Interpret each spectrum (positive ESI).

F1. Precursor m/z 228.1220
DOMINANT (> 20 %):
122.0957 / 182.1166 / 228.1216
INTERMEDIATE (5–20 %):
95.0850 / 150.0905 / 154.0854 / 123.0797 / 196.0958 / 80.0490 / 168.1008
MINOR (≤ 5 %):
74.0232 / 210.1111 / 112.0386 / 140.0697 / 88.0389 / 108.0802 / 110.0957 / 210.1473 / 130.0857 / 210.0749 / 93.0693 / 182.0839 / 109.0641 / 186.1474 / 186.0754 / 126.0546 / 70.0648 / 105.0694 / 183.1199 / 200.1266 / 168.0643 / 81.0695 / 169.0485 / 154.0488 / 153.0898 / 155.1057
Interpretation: Likely formula C11H17NO4 ([M+H]+, ion C11H18NO4+). Likely class: Carboxylic acids and derivatives. tR 2.8 min.
Possible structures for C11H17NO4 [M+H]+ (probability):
C=C(C)C1CNC(C(=O)O)C1CC(=O)OC (in silico) 15%
none of these 85%

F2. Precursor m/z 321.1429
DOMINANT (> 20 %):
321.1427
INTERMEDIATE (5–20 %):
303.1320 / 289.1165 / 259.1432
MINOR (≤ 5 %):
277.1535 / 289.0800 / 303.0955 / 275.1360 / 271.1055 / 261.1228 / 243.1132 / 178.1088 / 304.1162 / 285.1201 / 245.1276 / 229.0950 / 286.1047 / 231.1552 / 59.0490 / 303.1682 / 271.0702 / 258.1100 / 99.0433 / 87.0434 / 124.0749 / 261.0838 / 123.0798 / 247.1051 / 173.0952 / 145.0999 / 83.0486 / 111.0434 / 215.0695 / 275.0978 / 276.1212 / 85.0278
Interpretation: The ion is C16H21N2O5+. tR 2.9 min.

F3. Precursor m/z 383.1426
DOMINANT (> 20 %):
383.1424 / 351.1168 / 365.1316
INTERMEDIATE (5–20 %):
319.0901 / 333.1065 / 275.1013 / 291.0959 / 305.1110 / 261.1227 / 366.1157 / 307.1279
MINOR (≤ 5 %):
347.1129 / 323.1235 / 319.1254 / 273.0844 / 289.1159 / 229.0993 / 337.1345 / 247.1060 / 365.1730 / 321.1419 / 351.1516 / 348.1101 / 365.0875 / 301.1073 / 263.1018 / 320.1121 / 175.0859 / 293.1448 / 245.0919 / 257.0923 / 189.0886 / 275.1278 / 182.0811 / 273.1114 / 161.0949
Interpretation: Likely formula C17H22N2O8 ([M+H]+, ion C17H23N2O8+). tR 2.8 min.

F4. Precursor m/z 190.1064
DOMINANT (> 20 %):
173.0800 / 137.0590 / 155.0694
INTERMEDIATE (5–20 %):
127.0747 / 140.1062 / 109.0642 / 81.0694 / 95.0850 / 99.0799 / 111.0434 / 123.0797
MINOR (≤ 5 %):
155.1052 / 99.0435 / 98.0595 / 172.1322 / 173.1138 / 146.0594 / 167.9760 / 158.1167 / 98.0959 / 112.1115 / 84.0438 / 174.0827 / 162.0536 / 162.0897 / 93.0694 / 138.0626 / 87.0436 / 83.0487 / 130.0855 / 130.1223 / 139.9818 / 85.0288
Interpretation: The ion is C8H16NO4+. tR 2.8 min.

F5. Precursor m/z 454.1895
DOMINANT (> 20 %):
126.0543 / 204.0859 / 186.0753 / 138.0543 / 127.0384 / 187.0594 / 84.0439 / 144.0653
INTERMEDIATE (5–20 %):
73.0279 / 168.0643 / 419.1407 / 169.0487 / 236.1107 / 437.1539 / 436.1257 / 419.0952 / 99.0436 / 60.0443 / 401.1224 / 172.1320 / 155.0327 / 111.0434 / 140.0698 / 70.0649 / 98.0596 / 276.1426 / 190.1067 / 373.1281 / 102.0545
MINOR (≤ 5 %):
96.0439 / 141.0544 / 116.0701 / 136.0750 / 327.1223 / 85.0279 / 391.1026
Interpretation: Likely formula C18H31NO12 ([M+H]+, ion C18H32NO12+). Likely class: Organooxygen compounds. tR 2.8 min.

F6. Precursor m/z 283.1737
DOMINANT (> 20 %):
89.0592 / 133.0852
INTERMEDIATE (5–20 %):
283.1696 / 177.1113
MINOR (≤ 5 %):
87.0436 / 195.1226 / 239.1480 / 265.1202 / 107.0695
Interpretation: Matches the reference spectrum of Hexaethylene glycol. Formula C12H26O7, ion [M+H]+, structure OCCOCCOCCOCCOCCOCCO. No standard was run, so an isomer is possible. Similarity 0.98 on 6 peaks. tR 2.8 min.

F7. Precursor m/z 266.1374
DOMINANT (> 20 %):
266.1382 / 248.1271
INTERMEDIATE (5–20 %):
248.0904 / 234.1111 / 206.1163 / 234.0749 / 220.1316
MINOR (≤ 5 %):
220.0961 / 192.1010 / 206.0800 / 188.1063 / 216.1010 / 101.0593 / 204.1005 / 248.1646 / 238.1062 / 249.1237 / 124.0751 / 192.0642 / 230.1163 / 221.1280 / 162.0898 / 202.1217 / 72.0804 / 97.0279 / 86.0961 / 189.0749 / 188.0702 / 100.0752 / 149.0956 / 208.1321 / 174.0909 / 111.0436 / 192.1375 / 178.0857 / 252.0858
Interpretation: The ion is C14H20NO4+. tR 2.8 min.

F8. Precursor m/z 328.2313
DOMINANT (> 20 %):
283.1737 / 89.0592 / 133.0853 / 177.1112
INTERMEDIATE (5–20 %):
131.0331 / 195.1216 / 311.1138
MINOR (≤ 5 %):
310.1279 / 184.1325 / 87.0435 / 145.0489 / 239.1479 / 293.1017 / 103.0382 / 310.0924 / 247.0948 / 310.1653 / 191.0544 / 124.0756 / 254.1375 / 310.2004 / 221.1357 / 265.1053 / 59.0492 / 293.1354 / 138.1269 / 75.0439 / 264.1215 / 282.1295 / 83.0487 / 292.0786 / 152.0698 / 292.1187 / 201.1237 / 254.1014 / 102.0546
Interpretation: Likely formula C14H30O7 ([M+NH4]+, ion C14H34NO7+). tR 2.8 min.

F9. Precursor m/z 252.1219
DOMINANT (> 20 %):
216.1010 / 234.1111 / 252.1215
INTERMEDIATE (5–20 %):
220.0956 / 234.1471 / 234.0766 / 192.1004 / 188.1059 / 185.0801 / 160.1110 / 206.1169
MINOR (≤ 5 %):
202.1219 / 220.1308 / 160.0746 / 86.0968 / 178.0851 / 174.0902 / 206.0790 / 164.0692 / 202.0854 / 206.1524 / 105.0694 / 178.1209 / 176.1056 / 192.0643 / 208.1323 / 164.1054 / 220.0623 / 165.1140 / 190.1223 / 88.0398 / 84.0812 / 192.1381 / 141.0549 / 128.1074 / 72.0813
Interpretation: The ion is C13H18NO4+. tR 2.8 min.

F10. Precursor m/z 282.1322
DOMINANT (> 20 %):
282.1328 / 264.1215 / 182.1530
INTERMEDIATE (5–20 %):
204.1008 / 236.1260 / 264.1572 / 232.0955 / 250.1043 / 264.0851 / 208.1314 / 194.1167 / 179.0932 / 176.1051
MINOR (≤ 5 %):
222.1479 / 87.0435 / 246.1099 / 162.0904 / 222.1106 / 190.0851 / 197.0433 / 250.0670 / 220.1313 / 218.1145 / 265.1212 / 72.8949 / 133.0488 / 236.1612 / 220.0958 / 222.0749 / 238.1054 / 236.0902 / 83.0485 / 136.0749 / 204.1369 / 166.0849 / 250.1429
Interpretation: Likely formula C14H19NO5 ([M+H]+, ion C14H20NO5+). tR 2.8 min.

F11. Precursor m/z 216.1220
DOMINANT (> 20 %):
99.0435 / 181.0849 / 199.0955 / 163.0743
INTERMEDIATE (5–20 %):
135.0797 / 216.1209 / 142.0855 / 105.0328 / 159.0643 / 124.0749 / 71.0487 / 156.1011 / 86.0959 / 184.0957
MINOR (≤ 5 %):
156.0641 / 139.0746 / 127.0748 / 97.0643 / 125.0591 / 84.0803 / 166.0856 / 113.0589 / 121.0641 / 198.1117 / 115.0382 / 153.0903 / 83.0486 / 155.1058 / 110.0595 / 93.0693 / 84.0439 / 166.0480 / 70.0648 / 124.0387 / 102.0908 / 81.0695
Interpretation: The ion is C10H18NO4+. tR 2.8 min.

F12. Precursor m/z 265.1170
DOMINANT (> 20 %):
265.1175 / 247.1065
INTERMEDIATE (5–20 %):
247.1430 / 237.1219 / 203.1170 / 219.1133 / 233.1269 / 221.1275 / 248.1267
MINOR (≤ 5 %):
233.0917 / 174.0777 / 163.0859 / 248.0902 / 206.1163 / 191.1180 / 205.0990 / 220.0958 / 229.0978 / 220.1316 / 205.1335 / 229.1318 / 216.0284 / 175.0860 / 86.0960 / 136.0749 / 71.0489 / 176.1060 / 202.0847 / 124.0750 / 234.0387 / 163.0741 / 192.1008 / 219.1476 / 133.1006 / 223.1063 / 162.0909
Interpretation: The ion is C13H17N2O4+. tR 2.8 min.

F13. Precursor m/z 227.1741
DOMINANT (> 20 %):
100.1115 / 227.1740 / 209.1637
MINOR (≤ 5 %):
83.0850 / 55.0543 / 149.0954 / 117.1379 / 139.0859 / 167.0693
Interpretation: The ion is C12H23N2O2+. tR 2.8 min.

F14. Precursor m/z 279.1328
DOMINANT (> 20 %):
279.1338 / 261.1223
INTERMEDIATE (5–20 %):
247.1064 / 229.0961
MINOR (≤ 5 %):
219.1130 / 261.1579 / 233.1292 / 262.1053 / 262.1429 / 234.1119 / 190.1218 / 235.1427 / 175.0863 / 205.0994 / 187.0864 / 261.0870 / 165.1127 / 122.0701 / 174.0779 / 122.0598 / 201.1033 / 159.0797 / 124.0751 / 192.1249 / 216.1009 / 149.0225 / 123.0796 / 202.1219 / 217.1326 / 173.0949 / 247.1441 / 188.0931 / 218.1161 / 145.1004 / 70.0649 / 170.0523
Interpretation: The ion is C14H19N2O4+. tR 2.8 min.

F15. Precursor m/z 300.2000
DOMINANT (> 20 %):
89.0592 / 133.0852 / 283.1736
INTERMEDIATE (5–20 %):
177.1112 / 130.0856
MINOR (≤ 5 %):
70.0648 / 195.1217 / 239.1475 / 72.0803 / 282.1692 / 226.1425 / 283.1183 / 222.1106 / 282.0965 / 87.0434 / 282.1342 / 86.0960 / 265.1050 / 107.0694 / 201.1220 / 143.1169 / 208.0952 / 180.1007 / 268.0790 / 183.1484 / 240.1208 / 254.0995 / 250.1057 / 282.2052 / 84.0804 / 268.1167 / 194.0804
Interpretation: Best structure, with high confidence: Hexaethylene glycol, OCCOCCOCCOCCOCCOCCO (C12H26O7, [M+NH4]+). Likely class: Organooxygen compounds. tR 2.8 min.
Possible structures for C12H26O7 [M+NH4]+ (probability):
Hexaethylene glycol, OCCOCCOCCOCCOCCOCCO 94%
none of these 6%

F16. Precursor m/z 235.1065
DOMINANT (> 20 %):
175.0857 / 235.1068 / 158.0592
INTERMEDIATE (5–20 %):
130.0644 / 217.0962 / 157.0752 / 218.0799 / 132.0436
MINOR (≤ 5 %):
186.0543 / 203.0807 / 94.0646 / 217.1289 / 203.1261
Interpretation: Likely formula C12H14N2O3 ([M+H]+, ion C12H15N2O3+). tR 2.8 min.
Possible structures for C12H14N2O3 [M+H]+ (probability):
COC(=O)C(N)CC1C(=O)Nc2ccccc21 (in silico) 15%
COC(=O)CC1c2ccccc2NC(=O)C1N 5%
COC(=O)C1CC2c3ccccc3NOC2N1 5%
COC(=O)C1CC2(O)c3ccccc3NC2N1 5%
none of these 70%

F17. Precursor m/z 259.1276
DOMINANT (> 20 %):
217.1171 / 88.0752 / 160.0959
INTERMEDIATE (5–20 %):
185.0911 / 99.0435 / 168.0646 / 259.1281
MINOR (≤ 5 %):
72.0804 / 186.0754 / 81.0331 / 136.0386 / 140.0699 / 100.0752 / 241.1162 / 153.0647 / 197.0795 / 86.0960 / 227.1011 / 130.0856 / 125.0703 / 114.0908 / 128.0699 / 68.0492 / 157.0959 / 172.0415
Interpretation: Likely formula C11H18N2O5 ([M+H]+, ion C11H19N2O5+). tR 2.8 min.

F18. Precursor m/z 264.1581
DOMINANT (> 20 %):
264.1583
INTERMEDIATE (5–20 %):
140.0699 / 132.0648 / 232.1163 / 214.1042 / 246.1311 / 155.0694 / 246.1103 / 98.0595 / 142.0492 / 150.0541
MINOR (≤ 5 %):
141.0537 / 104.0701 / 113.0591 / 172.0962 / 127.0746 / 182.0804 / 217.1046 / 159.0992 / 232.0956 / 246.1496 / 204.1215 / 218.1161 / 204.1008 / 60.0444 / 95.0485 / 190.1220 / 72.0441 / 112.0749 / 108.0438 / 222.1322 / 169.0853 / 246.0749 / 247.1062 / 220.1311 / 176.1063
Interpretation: The ion is C15H22NO3+. tR 2.9 min.

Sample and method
Source given for the study: environmental samples
Preparation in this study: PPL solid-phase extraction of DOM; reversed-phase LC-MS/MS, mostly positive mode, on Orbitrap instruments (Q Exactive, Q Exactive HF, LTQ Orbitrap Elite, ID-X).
Material: algae extract 5% in marine DOM
Method: laboratory 30
Extract: PPL solid-phase extraction
Data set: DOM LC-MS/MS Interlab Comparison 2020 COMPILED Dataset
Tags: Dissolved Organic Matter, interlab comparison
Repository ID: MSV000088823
